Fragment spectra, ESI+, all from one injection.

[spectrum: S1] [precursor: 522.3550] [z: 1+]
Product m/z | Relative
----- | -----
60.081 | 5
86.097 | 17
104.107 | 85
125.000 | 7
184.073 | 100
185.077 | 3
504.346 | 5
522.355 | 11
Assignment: LPC 18:1, C26H52NO7P, [M+H]+; lysophosphatidylcholine by its class-specific fragments. Observed at 6.4 min.
Peak formulas, by exact mass: 522.355 = precursor; 504.346 = C26H51NO6P+ (loss of H2O); 184.073 = C5H15NO4P+; 125.000 = C2H6O4P+; 104.107 = C5H14NO+; 86.097 = C5H12N+; 60.081 = C3H10N+

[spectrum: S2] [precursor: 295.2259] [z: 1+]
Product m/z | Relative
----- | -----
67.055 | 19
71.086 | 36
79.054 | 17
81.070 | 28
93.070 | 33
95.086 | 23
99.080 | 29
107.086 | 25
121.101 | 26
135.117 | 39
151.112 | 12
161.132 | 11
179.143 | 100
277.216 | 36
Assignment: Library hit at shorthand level: FA 18:3;O | C18H30O3 | [M+H]+. Only the carbons, unsaturation and extra oxygens of the chain are known. Observed at 6.4 min.
Peak formulas, by exact mass: 277.216 = C18H29O2+ (loss of H2O); 179.143 = C12H19O+; 161.132 = C12H17+; 151.112 = C10H15O+; 135.117 = C10H15+; 121.101 = C9H13+; 107.086 = C8H11+; 99.080 = C6H11O+; 95.086 = C7H11+; 93.070 = C7H9+; 81.070 = C6H9+; 79.054 = C6H7+; 71.086 = C5H11+; 67.055 = C5H7+

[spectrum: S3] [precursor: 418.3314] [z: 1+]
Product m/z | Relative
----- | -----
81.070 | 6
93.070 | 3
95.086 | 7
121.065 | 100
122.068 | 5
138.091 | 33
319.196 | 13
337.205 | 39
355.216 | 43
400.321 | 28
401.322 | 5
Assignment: Ion C26H44NO3+, likely [M+H]+ of C26H43NO3; structure open. Likely class: Phenols. Confidence 0.95. Observed at 6.4 min.
Peak formulas, by exact mass: 400.321 = C26H42NO2+ (loss of H2O); 138.091 = C8H12NO+; 121.065 = C8H9O+; 95.086 = C7H11+; 81.070 = C6H9+

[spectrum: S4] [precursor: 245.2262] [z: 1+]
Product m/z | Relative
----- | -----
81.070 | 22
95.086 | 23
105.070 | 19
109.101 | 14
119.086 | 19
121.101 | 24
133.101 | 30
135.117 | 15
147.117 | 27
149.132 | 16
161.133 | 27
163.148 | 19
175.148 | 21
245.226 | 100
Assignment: Precursor ion composition C18H29+; no structure assigned. Observed at 6.4 min.
Peak formulas, by exact mass: 245.226 = precursor; 175.148 = C13H19+ (loss of C5H10); 163.148 = C12H19+ (loss of C6H10); 161.133 = C12H17+ (loss of C6H12); 149.132 = C11H17+ (loss of C7H12); 147.117 = C11H15+ (loss of C7H14); 135.117 = C10H15+; 133.101 = C10H13+; 121.101 = C9H13+; 119.086 = C9H11+; 109.101 = C8H13+; 105.070 = C8H9+; 95.086 = C7H11+; 81.070 = C6H9+

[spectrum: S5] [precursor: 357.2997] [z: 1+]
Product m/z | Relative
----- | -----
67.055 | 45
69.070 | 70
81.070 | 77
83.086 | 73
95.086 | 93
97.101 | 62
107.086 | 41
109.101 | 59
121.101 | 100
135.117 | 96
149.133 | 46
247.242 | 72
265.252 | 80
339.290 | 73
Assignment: MG 18:1, C21H40O4, [M+H]+ (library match). Class: monoacylglycerol. Observed at 6.4 min.
Peak formulas, by exact mass: 339.290 = C21H39O3+ (loss of H2O); 265.252 = C18H33O+ (loss of C3H8O3); 247.242 = C18H31+; 149.133 = C11H17+; 135.117 = C10H15+; 121.101 = C9H13+; 109.101 = C8H13+; 107.086 = C8H11+; 97.101 = C7H13+; 95.086 = C7H11+; 83.086 = C6H11+; 81.070 = C6H9+; 69.070 = C5H9+; 67.055 = C5H7+

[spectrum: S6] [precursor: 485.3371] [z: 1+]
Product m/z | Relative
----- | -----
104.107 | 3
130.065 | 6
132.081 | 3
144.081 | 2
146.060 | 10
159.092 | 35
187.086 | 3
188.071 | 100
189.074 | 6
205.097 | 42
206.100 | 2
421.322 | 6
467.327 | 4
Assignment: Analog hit: 3-hydroxyhexadecanoyl tryptophan | CCCCCCCCCCCCCC(O)CC(=O)NC(Cc1c[nH]c2ccccc12)C(=O)O | [M+H]+ | delta +26.0157 | +C2H2. (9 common, 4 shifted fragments) So [M+H]+ of C29H44N2O4. Suggests C2H2 more (two carbons and a double bond). Observed at 6.5 min.
Peak formulas, by exact mass: 467.327 = C29H43N2O3+ (loss of H2O); 421.322 = C28H41N2O+ (loss of CH2O2 + H2O); 205.097 = C11H13N2O2+; 188.071 = C11H10NO2+; 187.086 = C11H11N2O+; 159.092 = C10H11N2+; 146.060 = C9H8NO+; 144.081 = C10H10N+; 132.081 = C9H10N+; 130.065 = C9H8N+

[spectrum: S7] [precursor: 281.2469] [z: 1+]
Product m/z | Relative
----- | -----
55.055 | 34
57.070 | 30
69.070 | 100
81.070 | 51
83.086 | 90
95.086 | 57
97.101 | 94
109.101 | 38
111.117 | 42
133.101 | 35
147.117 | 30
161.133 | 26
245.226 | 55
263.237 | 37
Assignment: The ion is C18H33O2+. Likely class: Fatty Acyls. Confidence 1.00. Observed at 6.5 min.
Peak formulas, by exact mass: 263.237 = C18H31O+ (loss of H2O); 245.226 = C18H29+ (loss of 2 H2O); 147.117 = C11H15+; 133.101 = C10H13+; 111.117 = C8H15+; 109.101 = C8H13+; 97.101 = C7H13+; 95.086 = C7H11+; 83.086 = C6H11+; 81.070 = C6H9+; 69.070 = C5H9+; 57.070 = C4H9+; 55.055 = C4H7+

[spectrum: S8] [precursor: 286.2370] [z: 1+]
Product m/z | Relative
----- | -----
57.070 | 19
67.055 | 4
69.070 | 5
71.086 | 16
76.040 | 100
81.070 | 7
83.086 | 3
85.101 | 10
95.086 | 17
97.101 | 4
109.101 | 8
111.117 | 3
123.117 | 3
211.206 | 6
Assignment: [M+H]+ of Gly-C14:0 (C16H31NO3); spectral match. CCCCCCCCCCCCCC(=O)NCC(=O)O Chain isomers are possible. Observed at 6.5 min.
Peak formulas, by exact mass: 123.117 = C9H15+; 111.117 = C8H15+; 109.101 = C8H13+; 97.101 = C7H13+; 95.086 = C7H11+; 85.101 = C6H13+; 83.086 = C6H11+; 81.070 = C6H9+; 76.040 = C2H6NO2+; 71.086 = C5H11+; 69.070 = C5H9+; 67.055 = C5H7+; 57.070 = C4H9+

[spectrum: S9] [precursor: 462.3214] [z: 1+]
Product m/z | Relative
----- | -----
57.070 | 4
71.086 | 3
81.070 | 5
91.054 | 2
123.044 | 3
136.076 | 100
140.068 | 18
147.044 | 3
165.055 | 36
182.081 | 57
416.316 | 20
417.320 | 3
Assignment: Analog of Tyr-C15:0 (CCCCCCCCCCCCCCC(=O)NC(Cc1ccc(O)cc1)C(=O)O); mass difference +56.0262, +C3H4O. 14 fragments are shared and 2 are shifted. Formula C27H43NO5, [M+H]+. Treat the relationship as a lead only. Observed at 6.5 min.
Peak formulas, by exact mass: 416.316 = C26H42NO3+ (loss of CH2O2); 182.081 = C9H12NO3+; 165.055 = C9H9O3+; 147.044 = C9H7O2+; 136.076 = C8H10NO+; 123.044 = C7H7O2+; 91.054 = C7H7+; 81.070 = C6H9+; 71.086 = C5H11+; 57.070 = C4H9+

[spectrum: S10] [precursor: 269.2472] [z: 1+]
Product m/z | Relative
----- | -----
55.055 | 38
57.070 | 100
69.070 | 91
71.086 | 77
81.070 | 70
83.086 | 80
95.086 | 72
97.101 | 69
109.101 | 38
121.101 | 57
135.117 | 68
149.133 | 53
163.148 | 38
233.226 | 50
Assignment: The ion is C17H33O2+. Likely class: Fatty Acyls. Confidence 1.00. Observed at 6.5 min.
Ranked candidates for C17H34O3 [M+H-H2O]+: methyl 7-hydroxyhexadecanoate, CCCCCCCCCC(O)CCCCCC(=O)OC 0.07; methyl 10-hydroxyhexadecanoate, CCCCCCC(O)CCCCCCCCC(=O)OC 0.07; methyl 8-hydroxyhexadecanoate, CCCCCCCCC(O)CCCCCCC(=O)OC 0.06; methyl 6-hydroxyhexadecanoate, CCCCCCCCCCC(O)CCCCC(=O)OC 0.05; methyl 9-hydroxyhexadecanoate, CCCCCCCC(O)CCCCCCCC(=O)OC 0.03; other 0.72
Peak formulas, by exact mass: 233.226 = C17H29+ (loss of 2 H2O); 135.117 = C10H15+; 121.101 = C9H13+; 109.101 = C8H13+; 97.101 = C7H13+; 95.086 = C7H11+; 83.086 = C6H11+; 81.070 = C6H9+; 71.086 = C5H11+; 69.070 = C5H9+; 57.070 = C4H9+; 55.055 = C4H7+

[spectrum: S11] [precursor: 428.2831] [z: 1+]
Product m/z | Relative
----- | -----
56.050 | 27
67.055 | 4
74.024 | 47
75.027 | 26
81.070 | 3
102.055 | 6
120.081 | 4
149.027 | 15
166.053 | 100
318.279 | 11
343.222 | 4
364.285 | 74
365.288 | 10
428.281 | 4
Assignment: Ion C23H42NO4S+, likely [M+H]+ of C23H41NO4S; structure open. Likely class: Carboxylic acids and derivatives. Confidence 0.98. Observed at 6.5 min.
Peak formulas, by exact mass: 428.281 = precursor; 364.285 = C22H38NO3+ (loss of CH4OS); 318.279 = C21H36NO+; 166.053 = C5H12NO3S+; 149.027 = C5H9O3S+; 120.081 = C8H10N+; 102.055 = C4H8NO2+; 75.027 = C3H7S+; 74.024 = C2H4NO2+; 56.050 = C3H6N+

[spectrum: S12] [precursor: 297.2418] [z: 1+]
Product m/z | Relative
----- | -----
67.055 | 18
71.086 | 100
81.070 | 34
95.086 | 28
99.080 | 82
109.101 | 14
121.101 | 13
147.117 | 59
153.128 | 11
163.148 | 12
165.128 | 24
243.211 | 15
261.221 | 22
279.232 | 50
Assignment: The ion is C18H33O3+. Confidence 1.00. Observed at 6.6 min.
Peak formulas, by exact mass: 279.232 = C18H31O2+ (loss of H2O); 261.221 = C18H29O+ (loss of 2 H2O); 243.211 = C18H27+ (loss of 3 H2O); 165.128 = C11H17O+; 163.148 = C12H19+; 153.128 = C10H17O+; 147.117 = C11H15+; 121.101 = C9H13+; 109.101 = C8H13+; 99.080 = C6H11O+; 95.086 = C7H11+; 81.070 = C6H9+; 71.086 = C5H11+; 67.055 = C5H7+

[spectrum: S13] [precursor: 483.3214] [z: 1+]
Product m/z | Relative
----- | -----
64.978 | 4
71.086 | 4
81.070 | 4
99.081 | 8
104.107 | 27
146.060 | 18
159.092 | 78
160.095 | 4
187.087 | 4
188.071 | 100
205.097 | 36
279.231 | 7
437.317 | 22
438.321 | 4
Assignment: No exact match. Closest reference: FA 18:3 amide of tryptophan ([M+H]+ 465.3112), shifted by +18.0106 (+H2O). 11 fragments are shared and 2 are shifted. That gives C29H43N2O4+. Suggests water added: a hydrated form, or a less dehydrated ion of the same compound. Treat the relationship as a lead only. Observed at 6.6 min.
Peak formulas, by exact mass: 437.317 = C28H41N2O2+ (loss of CH2O2); 205.097 = C11H13N2O2+; 188.071 = C11H10NO2+; 187.087 = C11H11N2O+; 159.092 = C10H11N2+; 146.060 = C9H8NO+; 99.081 = C6H11O+; 81.070 = C6H9+

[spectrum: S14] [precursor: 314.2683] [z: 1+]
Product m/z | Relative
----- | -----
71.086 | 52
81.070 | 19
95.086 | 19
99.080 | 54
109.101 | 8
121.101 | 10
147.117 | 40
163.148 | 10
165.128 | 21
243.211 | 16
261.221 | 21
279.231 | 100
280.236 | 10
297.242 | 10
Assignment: The ion is C18H36NO3+. Likely class: Fatty Acyls. Confidence 1.00. Observed at 6.6 min.
Peak formulas, by exact mass: 297.242 = C18H33O3+ (loss of NH3); 279.231 = C18H31O2+ (loss of H2O + NH3); 261.221 = C18H29O+ (loss of 2 H2O + NH3); 243.211 = C18H27+ (loss of H9NO3); 165.128 = C11H17O+; 163.148 = C12H19+; 147.117 = C11H15+; 121.101 = C9H13+; 109.101 = C8H13+; 99.080 = C6H11O+; 95.086 = C7H11+; 81.070 = C6H9+; 71.086 = C5H11+

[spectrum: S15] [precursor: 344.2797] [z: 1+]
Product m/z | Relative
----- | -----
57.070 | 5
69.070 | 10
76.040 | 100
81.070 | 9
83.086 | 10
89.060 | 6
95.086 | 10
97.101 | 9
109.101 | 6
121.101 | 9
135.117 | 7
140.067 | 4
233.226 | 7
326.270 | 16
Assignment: The ion is C19H38NO4+. Likely class: Carboxylic acids and derivatives. Confidence 1.00. Observed at 6.7 min.
Peak formulas, by exact mass: 326.270 = C19H36NO3+ (loss of H2O); 233.226 = C17H29+; 135.117 = C10H15+; 121.101 = C9H13+; 109.101 = C8H13+; 97.101 = C7H13+; 95.086 = C7H11+; 83.086 = C6H11+; 81.070 = C6H9+; 76.040 = C2H6NO2+; 69.070 = C5H9+; 57.070 = C4H9+

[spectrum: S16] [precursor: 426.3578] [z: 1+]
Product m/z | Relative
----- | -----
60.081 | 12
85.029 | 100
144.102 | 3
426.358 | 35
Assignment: The ion is C25H48NO4+. Likely class: Fatty Acyls. Confidence 1.00. Observed at 6.7 min.
Peak formulas, by exact mass: 426.358 = precursor; 85.029 = C4H5O2+; 60.081 = C3H10N+

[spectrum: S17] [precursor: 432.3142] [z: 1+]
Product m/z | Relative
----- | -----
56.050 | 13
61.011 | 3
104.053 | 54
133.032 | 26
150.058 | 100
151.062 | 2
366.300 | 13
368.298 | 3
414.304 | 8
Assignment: Ion C23H46NO4S+, likely [M+H]+ of C23H45NO4S; structure open. Confidence 0.97. Observed at 6.7 min.
Peak formulas, by exact mass: 414.304 = C23H44NO3S+ (loss of H2O); 366.300 = C22H40NO3+ (loss of CH6OS); 150.058 = C5H12NO2S+; 133.032 = C5H9O2S+; 104.053 = C4H10NS+; 56.050 = C3H6N+

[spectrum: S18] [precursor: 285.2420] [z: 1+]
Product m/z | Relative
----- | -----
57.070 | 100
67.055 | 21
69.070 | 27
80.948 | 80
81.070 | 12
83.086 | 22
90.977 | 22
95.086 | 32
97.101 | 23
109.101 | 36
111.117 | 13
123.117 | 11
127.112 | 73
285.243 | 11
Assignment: The ion is C17H33O3+. Confidence 1.00. Observed at 6.7 min.
Peak formulas, by exact mass: 285.243 = precursor; 127.112 = C8H15O+; 123.117 = C9H15+; 111.117 = C8H15+; 109.101 = C8H13+; 97.101 = C7H13+; 95.086 = C7H11+; 83.086 = C6H11+; 81.070 = C6H9+; 69.070 = C5H9+; 67.055 = C5H7+; 57.070 = C4H9+

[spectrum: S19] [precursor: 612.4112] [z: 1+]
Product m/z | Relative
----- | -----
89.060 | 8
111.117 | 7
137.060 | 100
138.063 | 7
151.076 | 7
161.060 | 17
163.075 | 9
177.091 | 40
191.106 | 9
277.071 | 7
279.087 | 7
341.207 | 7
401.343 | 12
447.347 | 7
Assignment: Ion C33H58NO9+, likely [M+NH4]+ of C33H54O9; structure open. Likely class: Prenol lipids. Confidence 0.92. Observed at 6.7 min.
Peak formulas, by exact mass: 447.347 = C28H47O4+; 401.343 = C27H45O2+; 279.087 = C14H15O6+; 277.071 = C14H13O6+; 191.106 = C12H15O2+; 177.091 = C11H13O2+; 163.075 = C10H11O2+; 161.060 = C10H9O2+; 151.076 = C9H11O2+; 137.060 = C8H9O2+; 111.117 = C8H15+

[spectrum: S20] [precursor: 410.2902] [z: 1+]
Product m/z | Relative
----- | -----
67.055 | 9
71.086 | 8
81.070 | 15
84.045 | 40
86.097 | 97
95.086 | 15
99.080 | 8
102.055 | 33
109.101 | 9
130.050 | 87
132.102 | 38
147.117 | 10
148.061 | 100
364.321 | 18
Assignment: Ion C23H40NO5+, likely [M+H]+ of C23H39NO5; structure open. Likely class: Carboxylic acids and derivatives. Confidence 0.97. Observed at 6.7 min.
Peak formulas, by exact mass: 148.061 = C5H10NO4+; 147.117 = C11H15+; 132.102 = C6H14NO2+; 130.050 = C5H8NO3+; 109.101 = C8H13+; 102.055 = C4H8NO2+; 99.080 = C6H11O+; 95.086 = C7H11+; 86.097 = C5H12N+; 84.045 = C4H6NO+; 81.070 = C6H9+; 71.086 = C5H11+; 67.055 = C5H7+

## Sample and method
Organism: Homo sapiens
MS platform: Q Exactive
Preparation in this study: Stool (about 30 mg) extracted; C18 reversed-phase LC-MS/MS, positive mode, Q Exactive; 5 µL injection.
Clinical group: inflammatory bowel disease
Method: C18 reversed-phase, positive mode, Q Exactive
Material: feces
Data set: SEED - Hyperbaric
Repository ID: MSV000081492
